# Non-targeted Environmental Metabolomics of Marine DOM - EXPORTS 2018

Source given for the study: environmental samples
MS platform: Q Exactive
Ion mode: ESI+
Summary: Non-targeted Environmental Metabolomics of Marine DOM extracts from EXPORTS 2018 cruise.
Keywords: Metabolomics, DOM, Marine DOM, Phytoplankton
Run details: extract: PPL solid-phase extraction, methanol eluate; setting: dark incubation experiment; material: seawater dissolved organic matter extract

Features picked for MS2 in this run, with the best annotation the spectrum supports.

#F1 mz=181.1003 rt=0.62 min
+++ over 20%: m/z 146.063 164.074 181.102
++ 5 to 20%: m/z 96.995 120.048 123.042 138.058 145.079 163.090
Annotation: C6H17N2O2S+; most likely C6H16N2O2S as [M+H]+. No structure assigned. Confidence 0.77.
Peaks:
181.102 = precursor
164.074 = C6H14NO2S+
163.090 = C6H15N2OS+
146.063 = C6H12NOS+
145.079 = C6H13N2S+
138.058 = C4H12NO2S+
120.048 = C4H10NOS+

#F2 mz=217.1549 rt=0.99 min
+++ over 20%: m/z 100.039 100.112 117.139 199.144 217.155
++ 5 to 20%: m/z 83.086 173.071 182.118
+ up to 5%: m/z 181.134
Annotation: C10H21N2O3+; most likely C10H20N2O3 as [M+H]+. No structure assigned. Likely class: Fatty Acyls. Confidence 0.98.
Ranked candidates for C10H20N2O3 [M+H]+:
4-(6-aminohexylamino)-4-oxobutanoic acid, NCCCCCCNC(=O)CCC(=O)O (in silico) (0.17)
not listed (0.83)
Peaks:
217.155 = precursor
199.144 = C10H19N2O2+
182.118 = C10H16NO2+
181.134 = C10H17N2O+
117.139 = C6H17N2+
100.112 = C6H14N+
100.039 = C4H6NO2+
83.086 = C6H11+

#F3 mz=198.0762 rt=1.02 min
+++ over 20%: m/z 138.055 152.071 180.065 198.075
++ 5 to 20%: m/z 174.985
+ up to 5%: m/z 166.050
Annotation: C9H12NO4+; most likely C9H11NO4 as [M+H]+. No structure assigned. Confidence 0.89.
Peaks:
198.075 = precursor
180.065 = C9H10NO3+
166.050 = C8H8NO3+
152.071 = C8H10NO2+
138.055 = C7H8NO2+

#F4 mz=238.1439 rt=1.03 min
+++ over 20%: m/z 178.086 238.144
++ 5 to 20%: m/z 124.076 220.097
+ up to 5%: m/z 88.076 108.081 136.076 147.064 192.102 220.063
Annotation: Composition C13H20NO3+; not identified further. Confidence 0.90.
Peaks:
238.144 = precursor
192.102 = C11H14NO2+
178.086 = C10H12NO2+
136.076 = C8H10NO+
124.076 = C7H10NO+
108.081 = C7H10N+
88.076 = C4H10NO+

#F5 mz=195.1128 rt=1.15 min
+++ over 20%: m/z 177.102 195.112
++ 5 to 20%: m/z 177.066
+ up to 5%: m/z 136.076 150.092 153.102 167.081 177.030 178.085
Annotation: Composition C10H15N2O2+; not identified further. Confidence 1.00.
Peaks:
195.112 = precursor
177.102 = C10H13N2O+
167.081 = C8H11N2O2+
153.102 = C8H13N2O+
150.092 = C9H12NO+
136.076 = C8H10NO+

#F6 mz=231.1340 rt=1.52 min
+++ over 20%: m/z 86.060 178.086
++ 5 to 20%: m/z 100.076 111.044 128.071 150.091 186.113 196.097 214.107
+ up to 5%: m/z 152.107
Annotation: C10H19N2O4+; most likely C10H18N2O4 as [M+H]+. No structure assigned. Confidence 0.94.
Peaks:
214.107 = C10H16NO4+
196.097 = C10H14NO3+
186.113 = C9H16NO3+
178.086 = C10H12NO2+
152.107 = C9H14NO+
150.091 = C9H12NO+
128.071 = C6H10NO2+
111.044 = C6H7O2+
100.076 = C5H10NO+
86.060 = C4H8NO+

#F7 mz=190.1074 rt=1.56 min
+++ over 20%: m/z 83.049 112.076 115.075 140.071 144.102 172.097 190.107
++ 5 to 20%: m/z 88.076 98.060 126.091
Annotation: Composition C8H16NO4+; not identified further. Confidence 1.00.
Peaks:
190.107 = precursor
172.097 = C8H14NO3+
144.102 = C7H14NO2+
140.071 = C7H10NO2+
126.091 = C7H12NO+
115.075 = C6H11O2+
112.076 = C6H10NO+
98.060 = C5H8NO+
88.076 = C4H10NO+
83.049 = C5H7O+

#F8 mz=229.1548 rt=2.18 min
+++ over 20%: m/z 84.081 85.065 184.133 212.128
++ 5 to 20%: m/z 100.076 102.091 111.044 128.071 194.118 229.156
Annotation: Composition C11H21N2O3+; not identified further. Confidence 1.00.
Peaks:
229.156 = precursor
212.128 = C11H18NO3+
194.118 = C11H16NO2+
184.133 = C10H18NO2+
128.071 = C6H10NO2+
111.044 = C6H7O2+
102.091 = C5H12NO+
100.076 = C5H10NO+
85.065 = C5H9O+
84.081 = C5H10N+

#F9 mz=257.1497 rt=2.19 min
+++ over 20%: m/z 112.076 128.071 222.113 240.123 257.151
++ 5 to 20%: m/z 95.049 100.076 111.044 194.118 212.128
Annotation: Composition C12H21N2O4+; not identified further. Confidence 0.99.
Peaks:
257.151 = precursor
240.123 = C12H18NO4+
222.113 = C12H16NO3+
212.128 = C11H18NO3+
194.118 = C11H16NO2+
128.071 = C6H10NO2+
112.076 = C6H10NO+
111.044 = C6H7O2+
100.076 = C5H10NO+
95.049 = C6H7O+

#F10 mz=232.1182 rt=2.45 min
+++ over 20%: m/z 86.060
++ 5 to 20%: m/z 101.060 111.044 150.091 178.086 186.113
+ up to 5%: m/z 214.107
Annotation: C10H18NO5+; most likely C10H17NO5 as [M+H]+. No structure assigned. Likely class: Carboxylic acids and derivatives. Confidence 0.99.
Ranked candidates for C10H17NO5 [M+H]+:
6-(3-carboxypropylamino)-6-oxohexanoic acid, O=C(O)CCCCC(=O)NCCCC(=O)O (in silico) (0.15)
not listed (0.85)
Peaks:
214.107 = C10H16NO4+
186.113 = C9H16NO3+
178.086 = C10H12NO2+
150.091 = C9H12NO+
111.044 = C6H7O2+
101.060 = C5H9O2+
86.060 = C4H8NO+

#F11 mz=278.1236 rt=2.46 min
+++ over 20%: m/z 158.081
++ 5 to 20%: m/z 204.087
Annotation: C11H20NO7+; most likely C11H19NO7 as [M+H]+. No structure assigned. Likely class: Carboxylic acids and derivatives. Confidence 0.97.
Peaks:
204.087 = C8H14NO5+
158.081 = C7H12NO3+

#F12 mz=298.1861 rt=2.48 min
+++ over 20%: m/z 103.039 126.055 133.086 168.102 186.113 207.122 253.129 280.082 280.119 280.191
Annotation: Composition C12H28NO7+; not identified further. Confidence 0.96.
Peaks:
253.129 = C10H21O7+
207.122 = C9H19O5+
186.113 = C9H16NO3+
168.102 = C9H14NO2+
133.086 = C6H13O3+
103.039 = C4H7O3+

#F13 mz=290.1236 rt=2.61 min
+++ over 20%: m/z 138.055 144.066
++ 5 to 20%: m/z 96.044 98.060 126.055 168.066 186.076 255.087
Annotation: Composition C12H20NO7+; not identified further. Likely class: Organooxygen compounds. Confidence 1.00.
Peaks:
255.087 = C12H15O6+
186.076 = C8H12NO4+
168.066 = C8H10NO3+
144.066 = C6H10NO3+
138.055 = C7H8NO2+
126.055 = C6H8NO2+
98.060 = C5H8NO+
96.044 = C5H6NO+

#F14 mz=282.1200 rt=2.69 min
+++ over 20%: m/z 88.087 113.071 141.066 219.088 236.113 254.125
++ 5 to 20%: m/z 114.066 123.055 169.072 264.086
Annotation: C11H16N5O4+; most likely C11H15N5O4 as [M+H]+. No structure assigned. Confidence 0.83.
Peaks:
264.086 = C11H12N4O4+•
254.125 = C10H16N5O3+
219.088 = C10H11N4O2+
169.072 = C6H9N4O2+
141.066 = C6H9N2O2+
123.055 = C6H7N2O+
114.066 = C4H8N3O+
113.071 = C5H9N2O+
88.087 = C3H10N3+

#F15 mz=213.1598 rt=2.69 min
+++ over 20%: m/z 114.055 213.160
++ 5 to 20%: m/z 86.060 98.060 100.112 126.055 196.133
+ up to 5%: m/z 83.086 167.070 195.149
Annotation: Composition C11H21N2O2+; not identified further. Confidence 1.00.
Peaks:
213.160 = precursor
196.133 = C11H18NO2+
195.149 = C11H19N2O+
126.055 = C6H8NO2+
114.055 = C5H8NO2+
100.112 = C6H14N+
98.060 = C5H8NO+
86.060 = C4H8NO+
83.086 = C6H11+

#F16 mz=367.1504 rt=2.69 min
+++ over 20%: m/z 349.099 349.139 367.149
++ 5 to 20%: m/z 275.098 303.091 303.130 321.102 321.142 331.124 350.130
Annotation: Composition C17H23N2O7+; not identified further. Another ion of the same compound would help confirm this. Confidence 0.94.
Peaks:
367.149 = precursor
349.139 = C17H21N2O6+

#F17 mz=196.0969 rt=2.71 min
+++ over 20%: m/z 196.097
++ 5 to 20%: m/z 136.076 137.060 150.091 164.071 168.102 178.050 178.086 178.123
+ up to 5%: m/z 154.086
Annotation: Composition C10H14NO3+; not identified further. Confidence 0.99.
Peaks:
196.097 = precursor
178.086 = C10H12NO2+
168.102 = C9H14NO2+
164.071 = C9H10NO2+
154.086 = C8H12NO2+
150.091 = C9H12NO+
137.060 = C8H9O2+
136.076 = C8H10NO+

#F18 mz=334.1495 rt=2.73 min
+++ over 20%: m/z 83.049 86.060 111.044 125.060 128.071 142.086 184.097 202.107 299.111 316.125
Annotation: Composition C14H24NO8+; not identified further. Confidence 0.91.
Peaks:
202.107 = C9H16NO4+
184.097 = C9H14NO3+
125.060 = C7H9O2+
111.044 = C6H7O2+
83.049 = C5H7O+

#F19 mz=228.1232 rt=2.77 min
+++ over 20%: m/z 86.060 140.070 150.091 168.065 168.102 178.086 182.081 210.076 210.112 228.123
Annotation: Composition C11H18NO4+; not identified further. Confidence 1.00.
Peaks:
228.123 = precursor
210.112 = C11H16NO3+
182.081 = C9H12NO3+
178.086 = C10H12NO2+
168.102 = C9H14NO2+
168.065 = C8H10NO3+
150.091 = C9H12NO+
140.070 = C7H10NO2+
86.060 = C4H8NO+

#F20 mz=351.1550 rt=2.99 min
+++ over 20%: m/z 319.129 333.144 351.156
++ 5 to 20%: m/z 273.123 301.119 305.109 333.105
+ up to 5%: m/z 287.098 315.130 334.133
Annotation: Ion formula probably C17H23N2O6+. Confidence 0.85.
Peaks:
351.156 = precursor
333.144 = C17H21N2O5+
319.129 = C16H19N2O5+
301.119 = C16H17N2O4+
273.123 = C15H17N2O3+

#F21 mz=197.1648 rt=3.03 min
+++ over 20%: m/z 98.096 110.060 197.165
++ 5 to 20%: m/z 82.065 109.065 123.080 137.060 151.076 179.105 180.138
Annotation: Composition C11H21N2O+; not identified further. Confidence 0.99.
Peaks:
197.165 = precursor
180.138 = C11H18NO+
110.060 = C6H8NO+
109.065 = C7H9O+
98.096 = C6H12N+
82.065 = C5H8N+

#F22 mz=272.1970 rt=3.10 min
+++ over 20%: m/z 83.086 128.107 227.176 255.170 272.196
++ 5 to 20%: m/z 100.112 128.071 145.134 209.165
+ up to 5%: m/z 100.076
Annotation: Composition C13H26N3O3+; not identified further. Likely class: Carboxylic acids and derivatives. Confidence 0.96.
Peaks:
272.196 = precursor
255.170 = C13H23N2O3+
227.176 = C12H23N2O2+
209.165 = C12H21N2O+
145.134 = C7H17N2O+
128.107 = C7H14NO+
128.071 = C6H10NO2+
100.112 = C6H14N+
100.076 = C5H10NO+
83.086 = C6H11+

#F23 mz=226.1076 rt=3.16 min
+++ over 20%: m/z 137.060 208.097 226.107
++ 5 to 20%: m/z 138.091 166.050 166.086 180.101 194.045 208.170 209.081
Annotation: C11H16NO4+; most likely C11H15NO4 as [M+H]+. No structure assigned. Confidence 0.87.
Peaks:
226.107 = precursor
209.081 = C11H13O4+
208.097 = C11H14NO3+
180.101 = C10H14NO2+
166.086 = C9H12NO2+
166.050 = C8H8NO3+
138.091 = C8H12NO+
137.060 = C8H9O2+

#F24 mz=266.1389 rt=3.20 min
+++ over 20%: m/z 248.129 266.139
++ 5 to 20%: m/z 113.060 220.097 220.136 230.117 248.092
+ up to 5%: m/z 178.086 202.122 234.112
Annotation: Composition C14H20NO4+; not identified further. Confidence 1.00.
Peaks:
266.139 = precursor
248.129 = C14H18NO3+
230.117 = C14H16NO2+
220.097 = C12H14NO3+
178.086 = C10H12NO2+
113.060 = C6H9O2+

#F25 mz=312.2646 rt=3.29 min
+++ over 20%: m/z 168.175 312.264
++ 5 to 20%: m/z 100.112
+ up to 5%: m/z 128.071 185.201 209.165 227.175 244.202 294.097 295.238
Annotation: Composition C17H34N3O2+; not identified further. Confidence 0.97.
Peaks:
312.264 = precursor
295.238 = C17H31N2O2+
244.202 = C12H26N3O2+
227.175 = C12H23N2O2+
209.165 = C12H21N2O+
185.201 = C11H25N2+
168.175 = C11H22N+
128.071 = C6H10NO2+
100.112 = C6H14N+

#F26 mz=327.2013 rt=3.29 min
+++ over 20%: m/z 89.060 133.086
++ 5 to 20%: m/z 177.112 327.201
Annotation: Composition C14H31O8+; not identified further. Confidence 1.00.
Peaks:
327.201 = precursor
177.112 = C8H17O4+
133.086 = C6H13O3+
89.060 = C4H9O2+

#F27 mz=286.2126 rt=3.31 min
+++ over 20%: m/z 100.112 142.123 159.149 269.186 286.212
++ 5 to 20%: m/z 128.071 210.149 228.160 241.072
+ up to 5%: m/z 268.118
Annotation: C14H28N3O3+; most likely C14H27N3O3 as [M+H]+. No structure assigned. Confidence 0.83.
Ranked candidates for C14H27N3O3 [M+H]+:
CC(=O)NCCCCCCNC(=O)CCCCC(N)=O (in silico) (0.19)
not listed (0.81)
Peaks:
286.212 = precursor
269.186 = C14H25N2O3+
228.160 = C12H22NO3+
210.149 = C12H20NO2+
159.149 = C8H19N2O+
142.123 = C8H16NO+
128.071 = C6H10NO2+
100.112 = C6H14N+

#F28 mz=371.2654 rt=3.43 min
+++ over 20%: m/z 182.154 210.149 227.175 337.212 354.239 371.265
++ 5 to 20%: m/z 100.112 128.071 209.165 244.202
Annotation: Composition C18H35N4O4+; not identified further. Confidence 1.00.
Peaks:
371.265 = precursor
354.239 = C18H32N3O4+
244.202 = C12H26N3O2+
227.175 = C12H23N2O2+
210.149 = C12H20NO2+
209.165 = C12H21N2O+
182.154 = C11H20NO+
128.071 = C6H10NO2+
100.112 = C6H14N+

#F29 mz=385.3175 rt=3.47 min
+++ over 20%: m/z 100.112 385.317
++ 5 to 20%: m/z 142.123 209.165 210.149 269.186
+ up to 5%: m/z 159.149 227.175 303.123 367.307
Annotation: C20H41N4O3+; most likely C20H40N4O3 as [M+H]+. No structure assigned. Likely class: Carboxylic acids and derivatives. Confidence 0.95.
Ranked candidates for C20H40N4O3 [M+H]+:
CC(=O)NCCCCCCNC(=O)CCCCC(=O)NCCCCCCN (in silico) (0.19)
not listed (0.81)
Peaks:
385.317 = precursor
367.307 = C20H39N4O2+
269.186 = C14H25N2O3+
227.175 = C12H23N2O2+
210.149 = C12H20NO2+
209.165 = C12H21N2O+
159.149 = C8H19N2O+
142.123 = C8H16NO+
100.112 = C6H14N+

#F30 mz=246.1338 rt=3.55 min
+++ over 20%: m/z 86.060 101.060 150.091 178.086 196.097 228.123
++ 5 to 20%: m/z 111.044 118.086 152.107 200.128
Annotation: C11H20NO5+; most likely C11H19NO5 as [M+H]+. No structure assigned. Likely class: Carboxylic acids and derivatives. Confidence 0.99.
Ranked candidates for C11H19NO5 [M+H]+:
6-[(4-methoxy-4-oxobutyl)amino]-6-oxohexanoic acid, COC(=O)CCCNC(=O)CCCCC(=O)O (0.17)
not listed (0.83)
Peaks:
228.123 = C11H18NO4+
200.128 = C10H18NO3+
196.097 = C10H14NO3+
178.086 = C10H12NO2+
152.107 = C9H14NO+
150.091 = C9H12NO+
118.086 = C5H12NO2+
111.044 = C6H7O2+
101.060 = C5H9O2+
86.060 = C4H8NO+

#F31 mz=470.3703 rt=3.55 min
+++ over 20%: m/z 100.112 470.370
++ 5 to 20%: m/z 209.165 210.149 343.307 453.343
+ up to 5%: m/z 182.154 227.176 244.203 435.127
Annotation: C24H48N5O4+; most likely C24H47N5O4 as [M+H]+. No structure assigned. Confidence 0.97.
Peaks:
470.370 = precursor
453.343 = C24H45N4O4+
343.307 = C18H39N4O2+
244.203 = C12H26N3O2+
227.176 = C12H23N2O2+
210.149 = C12H20NO2+
209.165 = C12H21N2O+
182.154 = C11H20NO+
100.112 = C6H14N+

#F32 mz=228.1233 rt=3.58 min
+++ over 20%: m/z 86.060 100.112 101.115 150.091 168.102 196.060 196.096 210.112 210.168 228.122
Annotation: Composition C11H18NO4+; not identified further. Confidence 1.00.
Peaks:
228.122 = precursor
210.112 = C11H16NO3+
196.096 = C10H14NO3+
168.102 = C9H14NO2+
150.091 = C9H12NO+
100.112 = C6H14N+
86.060 = C4H8NO+

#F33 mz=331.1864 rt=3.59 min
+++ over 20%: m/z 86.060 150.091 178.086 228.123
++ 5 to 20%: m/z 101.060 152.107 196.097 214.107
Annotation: C15H27N2O6+; most likely C15H26N2O6 as [M+H]+. No structure assigned. Likely class: Carboxylic acids and derivatives. Confidence 0.99.
Ranked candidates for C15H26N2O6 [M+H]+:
O=C(O)CCCNC(=O)CCCCCC(=O)NCCCC(=O)O (0.10)
not listed (0.90)
Peaks:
228.123 = C11H18NO4+
214.107 = C10H16NO4+
196.097 = C10H14NO3+
178.086 = C10H12NO2+
152.107 = C9H14NO+
150.091 = C9H12NO+
101.060 = C5H9O2+
86.060 = C4H8NO+

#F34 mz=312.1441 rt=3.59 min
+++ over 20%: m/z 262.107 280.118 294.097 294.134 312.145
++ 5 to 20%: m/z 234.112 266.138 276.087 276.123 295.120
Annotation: C15H22NO6+; most likely C15H21NO6 as [M+H]+. No structure assigned. Confidence 0.78.
Peaks:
312.145 = precursor
294.134 = C15H20NO5+
280.118 = C14H18NO5+
276.123 = C15H18NO4+
262.107 = C14H16NO4+
234.112 = C13H16NO3+

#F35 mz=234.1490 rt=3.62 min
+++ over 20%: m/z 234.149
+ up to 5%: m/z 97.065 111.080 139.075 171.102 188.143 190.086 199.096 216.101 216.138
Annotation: Composition C14H20NO2+; not identified further. Confidence 0.97.
Peaks:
234.149 = precursor
216.138 = C14H18NO+
190.086 = C11H12NO2+
188.143 = C13H18N+
139.075 = C8H11O2+
111.080 = C7H11O+
97.065 = C6H9O+

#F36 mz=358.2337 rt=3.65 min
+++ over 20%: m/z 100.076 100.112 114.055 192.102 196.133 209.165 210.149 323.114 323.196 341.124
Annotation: C17H32N3O5+; most likely C17H31N3O5 as [M+H]+. No structure assigned. Confidence 0.72.
Peaks:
323.196 = C17H27N2O4+
210.149 = C12H20NO2+
209.165 = C12H21N2O+
196.133 = C11H18NO2+
192.102 = C11H14NO2+
114.055 = C5H8NO2+
100.112 = C6H14N+
100.076 = C5H10NO+

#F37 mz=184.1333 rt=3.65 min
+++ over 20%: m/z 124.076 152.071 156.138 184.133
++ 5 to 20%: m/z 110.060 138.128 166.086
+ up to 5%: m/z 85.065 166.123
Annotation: Composition C10H18NO2+; not identified further. Confidence 1.00.
Peaks:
184.133 = precursor
166.123 = C10H16NO+
156.138 = C9H18NO+
138.128 = C9H16N+
124.076 = C7H10NO+
110.060 = C6H8NO+
85.065 = C5H9O+

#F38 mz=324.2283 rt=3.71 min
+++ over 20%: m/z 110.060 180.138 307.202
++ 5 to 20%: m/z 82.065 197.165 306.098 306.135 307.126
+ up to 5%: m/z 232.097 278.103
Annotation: Unassigned.
